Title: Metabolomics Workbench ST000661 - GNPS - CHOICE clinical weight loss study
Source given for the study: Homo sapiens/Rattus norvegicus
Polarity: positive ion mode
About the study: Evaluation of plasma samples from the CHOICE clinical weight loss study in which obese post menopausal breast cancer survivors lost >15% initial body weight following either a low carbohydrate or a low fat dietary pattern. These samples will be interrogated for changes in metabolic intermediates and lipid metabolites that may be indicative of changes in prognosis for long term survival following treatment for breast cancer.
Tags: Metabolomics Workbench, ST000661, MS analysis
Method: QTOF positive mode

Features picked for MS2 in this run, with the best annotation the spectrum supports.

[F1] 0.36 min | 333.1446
{174.0915 : 518 (C11H12NO+); 191.0822 : 752 (C10H11N2O2+); 216.1034 : 664 (C13H14NO2+); 227.1185 : 708 (C14H15N2O+); 241.0954 : 709 (C11H15NO5+•); 255.1119 : 1245 (C12H17NO5+•); 273.1216 : 694; 274.1238 : 594; 283.1094 : 932 (C16H15N2O3+); 287.1374 : 506; 301.1187 : 1565 (C16H17N2O4+); 315.1353 : 1958 (C17H19N2O4+); 316.1372 : 890; 333.1451 : 10000 (C17H21N2O5+ (precursor))}
Interpretation: Ion formula probably C17H21N2O5+. May be an in-source fragment.

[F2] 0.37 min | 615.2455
{283.1063 : 530 (C13H17NO6+•); 286.9708 : 1288; 287.1413 : 612 (C16H19N2O3+); 297.1216 : 553; 299.1370 : 534 (C12H19N4O5+); 301.1166 : 652; 315.1357 : 1367 (C17H19N2O4+); 450.9832 : 734; 524.2062 : 1428; 532.9471 : 470; 532.9850 : 426; 569.2441 : 392 (C32H33N4O6+); 597.2379 : 4307 (C33H33N4O7+); 615.2464 : 10000 (C33H35N4O8+ (precursor))}
Interpretation: Likely formula C33H34N4O8 ([M+H]+, ion C33H35N4O8+). Likely class: Tetrapyrroles and derivatives.

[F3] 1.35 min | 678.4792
{89.0750 : 305; 133.0891 : 523; 177.1192 : 215; 184.0728 : 373 (C9H12O4+•); 247.2053 : 229 (C17H27O+); 265.1814 : 158 (C16H25O3+); 291.2317 : 249 (C19H31O2+); 484.2072 : 285; 484.3276 : 214; 535.3116 : 300 (C26H47O11+); 617.1687 : 161; 618.3083 : 1046; 661.4518 : 1558 (C35H65O11+); 678.4840 : 10000 (C35H68NO11+ (precursor))}
Interpretation: Ion formula C35H68NO11+; adduct and structure open.

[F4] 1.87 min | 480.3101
{86.0971 : 905 (C5H12N+); 104.1076 : 2291 (C5H14NO+); 125.0004 : 1586 (C2H6O4P+); 155.0095 : 355; 166.0631 : 861 (C5H13NO3P+); 181.0248 : 1541; 184.0731 : 2627 (C5H15NO4P+); 216.0659 : 314; 240.0993 : 1642 (C8H19NO5P+); 308.2966 : 1010 (C20H38NO+); 339.2912 : 10000 (C21H39O3+); 419.2536 : 729; 462.2988 : 3049 (C23H45NO6P+); 480.3118 : 8924 (C23H47NO7P+ (precursor))}
Interpretation: Ion formula C23H47NO7P+; adduct and structure open. Likely class: Glycerophospholipids.

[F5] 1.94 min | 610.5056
{277.2182 : 310; 279.2306 : 818; 331.2599 : 305; 389.3437 : 713 (C26H45O2+); 401.3387 : 305; 403.3613 : 837; 416.2214 : 311; 435.3460 : 1242 (C27H47O4+); 521.4380 : 472 (C36H57O2+); 539.4536 : 640; 557.4586 : 4248 (C36H61O4+); 575.4698 : 10000 (C36H63O5+); 593.4785 : 3816 (C36H65O6+); 610.4984 : 1337}
Interpretation: Likely formula C36H64O6 ([M+NH4]+, ion C36H68NO6+).

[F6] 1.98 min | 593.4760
{279.2326 : 726 (C18H31O2+); 389.3423 : 1259 (C26H45O2+); 391.3637 : 550; 399.2431 : 490; 427.3253 : 473; 435.3530 : 1847; 461.3635 : 457 (C29H49O4+); 521.4345 : 970 (C36H57O2+); 539.4465 : 1350 (C36H59O3+); 557.4554 : 3965 (C36H61O4+); 557.4974 : 502; 558.4602 : 773; 575.4695 : 10000 (C36H63O5+); 593.4767 : 8701 (C36H65O6+ (precursor))}
Interpretation: Ion formula C36H65O6+; adduct and structure open.

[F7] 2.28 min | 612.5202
{185.1183 : 515 (C10H17O3+); 263.2351 : 517; 279.2314 : 789 (C18H31O2+); 296.1985 : 411; 391.3552 : 1370; 405.3773 : 804; 435.3469 : 860; 481.3967 : 318; 541.4638 : 741 (C36H61O3+); 552.4360 : 388; 559.4746 : 3848 (C36H63O4+); 577.4849 : 10000 (C36H65O5+); 595.4977 : 4922 (C36H67O6+); 612.5250 : 672 (C36H70NO6+ (precursor))}
Interpretation: Likely formula C36H66O6 ([M+NH4]+, ion C36H70NO6+).

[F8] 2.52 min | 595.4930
{219.1742 : 796 (C15H23O+); 279.2317 : 524 (C18H31O2+); 316.2052 : 607; 391.3566 : 1453 (C26H47O2+); 393.3694 : 512; 401.1963 : 2378; 405.3717 : 1260; 435.3498 : 2144 (C27H47O4+); 523.4467 : 494; 541.4614 : 598 (C36H61O3+); 559.4731 : 6118 (C36H63O4+); 560.4730 : 714; 577.4837 : 10000 (C36H65O5+); 595.4922 : 6685 (C36H67O6+ (precursor))}
Interpretation: Ion formula probably C36H67O6+.

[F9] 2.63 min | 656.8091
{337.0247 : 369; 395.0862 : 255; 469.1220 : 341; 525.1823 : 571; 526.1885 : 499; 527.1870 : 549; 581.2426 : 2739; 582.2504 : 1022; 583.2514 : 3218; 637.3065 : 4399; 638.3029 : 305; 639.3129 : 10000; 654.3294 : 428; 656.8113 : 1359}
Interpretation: No confident match or formula.

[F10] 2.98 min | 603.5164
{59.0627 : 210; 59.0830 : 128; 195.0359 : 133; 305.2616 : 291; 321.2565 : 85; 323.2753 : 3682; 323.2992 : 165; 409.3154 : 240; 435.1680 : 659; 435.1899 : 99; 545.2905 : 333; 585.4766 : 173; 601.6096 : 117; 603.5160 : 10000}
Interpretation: Unassigned.

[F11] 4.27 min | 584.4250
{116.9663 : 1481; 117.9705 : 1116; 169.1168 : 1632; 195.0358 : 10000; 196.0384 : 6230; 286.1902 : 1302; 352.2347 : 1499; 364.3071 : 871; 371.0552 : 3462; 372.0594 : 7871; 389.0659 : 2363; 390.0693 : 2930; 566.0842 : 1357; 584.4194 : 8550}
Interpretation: No annotation.

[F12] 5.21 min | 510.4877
{184.0697 : 815; 236.2376 : 6694 (C16H30N+); 264.2673 : 2522; 474.4718 : 654; 492.4796 : 10000 (C32H62NO2+); 510.4893 : 905 (C32H64NO3+ (precursor))}
Interpretation: Likely formula C32H63NO3 ([M+H]+, ion C32H64NO3+). Likely class: Sphingolipids.

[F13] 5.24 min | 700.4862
{146.9819 : 569 (C2H5NaO4P+); 184.0731 : 10000; 495.4393 : 249; 517.4243 : 738; 641.4224 : 1190; 683.5660 : 818; 700.4939 : 9858 (C36H72NNaO8P+ (precursor))}
Interpretation: Ion formula C36H72NNaO8P+; adduct and structure open. Likely class: Glycerophospholipids.

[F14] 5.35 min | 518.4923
{59.0744 : 439; 82.0689 : 776; 195.0360 : 349; 262.2529 : 6187 (C18H32N+); 263.2567 : 927; 264.2738 : 464; 280.2651 : 1853 (C18H34NO+); 500.4851 : 4634 (C34H62NO+); 518.4955 : 10000 (C34H64NO2+ (precursor))}
Interpretation: Ion formula C34H64NO2+; adduct and structure open.

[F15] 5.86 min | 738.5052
{184.0741 : 3750 (C5H15NO4P+); 237.2258 : 347; 311.2560 : 778; 468.3106 : 318; 597.4899 : 8071 (C39H65O4+); 738.5131 : 10000 (C41H73NO8P+ (precursor))}
Interpretation: Ion formula C41H73NO8P+; adduct and structure open. Likely class: Glycerophospholipids.

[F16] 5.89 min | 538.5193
{252.2740 : 898; 264.2681 : 7900 (C18H34N+); 282.2753 : 950; 502.5150 : 2324; 520.5118 : 10000 (C34H66NO2+); 524.7051 : 432; 538.5205 : 1282 (C34H68NO3+ (precursor))}
Interpretation: Likely formula C34H67NO3 ([M+H]+, ion C34H68NO3+). Likely class: Sphingolipids.

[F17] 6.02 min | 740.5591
{184.0740 : 2358 (C5H15NO4P+); 557.5122 : 210; 599.5035 : 7769 (C39H67O4+); 738.2194 : 311; 740.5596 : 10000 (C42H79NO7P+ (precursor))}
Interpretation: Ion formula C42H79NO7P+; adduct and structure open.

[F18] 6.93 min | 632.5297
{135.1204 : 302; 161.1277 : 427; 163.1501 : 823; 243.2102 : 592; 259.2016 : 386; 261.2231 : 677 (C18H29O+); 333.2419 : 364; 335.2594 : 3625 (C21H35O3+); 337.2737 : 9219 (C21H37O3+); 523.4518 : 1005 (C36H59O2+); 597.4880 : 6055 (C39H65O4+); 615.4999 : 10000 (C39H67O5+); 630.5281 : 602; 632.5253 : 8755 (C39H70NO5+ (precursor))}
Interpretation: Likely formula C39H66O5 ([M+NH4]+, ion C39H70NO5+). Likely class: Glycerolipids.

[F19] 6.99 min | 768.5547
{341.3060 : 1006 (C21H41O3+); 627.5368 : 10000 (C41H71O4+); 768.5571 : 5991 (C43H79NO8P+ (precursor))}
Interpretation: Ion formula C43H79NO8P+; adduct and structure open. Likely class: Glycerophospholipids.

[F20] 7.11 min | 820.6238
{124.9996 : 70; 184.0727 : 2617 (C9H12O4+•); 762.6034 : 1239; 818.0209 : 87; 820.6240 : 10000 (C48H87NO7P+ (precursor))}
Interpretation: Ion formula C48H87NO7P+; adduct and structure open. Likely class: Glycerophospholipids.

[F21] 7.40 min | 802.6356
{125.0012 : 117; 184.0733 : 3911 (C5H15NO4P+); 185.0747 : 687; 186.0780 : 438; 187.0787 : 158; 744.5497 : 79; 759.5513 : 79; 784.6440 : 81; 799.6851 : 109; 802.6370 : 10000 (C45H89NO8P+ (precursor))}
Interpretation: [M+H]+ of PC 37:1, C45H88NO8P (rule-based lipid annotation).

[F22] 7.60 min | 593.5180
{123.1168 : 337 (C9H15+); 263.2332 : 617; 311.2512 : 671; 313.2752 : 4170 (C19H37O3+); 313.2906 : 1548 (C23H37+); 315.0993 : 270; 337.2768 : 2651; 339.2887 : 1866 (C21H39O3+); 575.5060 : 7539 (C37H67O4+); 575.5588 : 729; 575.5758 : 547; 593.5131 : 10000 (C37H69O5+ (precursor))}
Interpretation: Likely formula C37H68O5 ([M+H]+, ion C37H69O5+). Likely class: Glycerolipids.

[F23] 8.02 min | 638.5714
{265.2529 : 252; 339.2911 : 10000 (C21H39O3+); 603.5369 : 8438 (C39H71O4+); 621.5472 : 844 (C39H73O5+); 638.5745 : 3098 (C39H76NO5+ (precursor))}
Interpretation: Likely formula C39H72O5 ([M+NH4]+, ion C39H76NO5+). Likely class: Glycerolipids.

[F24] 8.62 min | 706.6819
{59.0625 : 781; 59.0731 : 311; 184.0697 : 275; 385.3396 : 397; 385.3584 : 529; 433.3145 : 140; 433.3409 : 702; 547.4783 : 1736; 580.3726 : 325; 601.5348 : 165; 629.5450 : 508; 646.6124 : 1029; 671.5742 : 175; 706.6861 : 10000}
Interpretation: Unknown.

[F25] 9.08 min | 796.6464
{161.1325 : 468 (C12H17+); 184.0729 : 230; 497.3427 : 106; 499.3767 : 688; 501.3917 : 882; 523.3790 : 937 (C34H51O4+); 525.3929 : 1244 (C34H53O4+); 527.4078 : 131; 573.4870 : 5229 (C37H65O4+); 779.6345 : 319; 794.1262 : 124; 796.6470 : 10000 (C50H86NO6+ (precursor))}
Interpretation: Ion formula probably C50H86NO6+.

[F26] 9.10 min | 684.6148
{369.3619 : 249; 383.3134 : 316; 411.3467 : 4897 (C25H47O4+); 429.0897 : 670; 439.3790 : 3379 (C27H51O4+); 467.4112 : 2563 (C29H55O4+); 495.4451 : 1740; 523.4728 : 2898 (C33H63O4+); 523.4988 : 247; 551.4816 : 380; 551.5088 : 1937 (C38H65NO+•); 569.4086 : 231; 580.5386 : 234; 684.6134 : 10000 (C41H82NO6+ (precursor))}
Interpretation: Ion formula C41H82NO6+; adduct and structure open. Likely class: Glycerolipids.

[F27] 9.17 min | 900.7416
{184.0732 : 1047 (C5H15NO4P+); 195.0349 : 136; 237.0840 : 110; 589.4839 : 622; 601.4817 : 107; 601.5167 : 511; 603.5366 : 205 (C39H71O4+); 613.4723 : 157; 615.5079 : 108; 841.5984 : 184; 883.7063 : 212; 883.7241 : 118; 897.9324 : 95; 900.7473 : 10000 (C52H103NO8P+ (precursor))}
Interpretation: phosphatidylcholine; PC 44:1; C52H102NO8P; [M+H]+.

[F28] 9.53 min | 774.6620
{161.1319 : 646; 501.3943 : 5293 (C32H53O4+); 551.5027 : 9771 (C35H67O4+); 774.6607 : 10000 (C48H88NO6+ (precursor))}
Interpretation: Likely formula C48H84O6 ([M+NH4]+, ion C48H88NO6+). Likely class: Glycerolipids.
Candidates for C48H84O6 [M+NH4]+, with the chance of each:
  CCCCCCCCCCCCCCCC(=O)OCC(COC(=O)CCCCCCCCCCCCCCC)OC(=O)C(C)c1ccc(CC(C)C)cc1 (0.30)
  CCCCCCCCCCCCCCCC(=O)OCC(COC(=O)C(C)c1ccc(CC(C)C)cc1)OC(=O)CCCCCCCCCCCCCCC (in silico) (0.05)
  something else (0.65)

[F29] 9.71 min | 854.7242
{261.2242 : 177; 533.4631 : 457 (C37H59NO+•); 545.4532 : 987; 547.4762 : 678; 557.4575 : 800 (C36H61O4+); 559.4715 : 1068 (C36H63O4+); 561.4850 : 884; 571.4735 : 778 (C37H63O4+); 573.4872 : 626 (C37H65O4+); 595.4742 : 398 (C39H63O4+); 597.4891 : 1130 (C39H65O4+); 599.5052 : 1129 (C39H67O4+); 837.7004 : 906 (C54H93O6+); 854.7208 : 10000 (C54H96NO6+ (precursor))}
Interpretation: Ion formula C54H96NO6+; adduct and structure open. Likely class: Glycerolipids.

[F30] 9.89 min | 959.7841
{59.0619 : 344; 597.4869 : 366; 827.6638 : 246; 874.7037 : 7441 (C57H94O6+•); 899.4929 : 256; 899.6587 : 1337; 899.6854 : 247; 899.7173 : 2986 (C59H95O6+); 899.8356 : 256; 901.7040 : 655 (C57H93N2O6+); 901.7342 : 889 (C59H97O6+); 923.6607 : 292; 923.7184 : 3377; 959.7894 : 10000 (C61H103N2O6+ (precursor))}
Interpretation: Ion formula C61H103N2O6+; adduct and structure open. Another ion of the same compound would help confirm this.
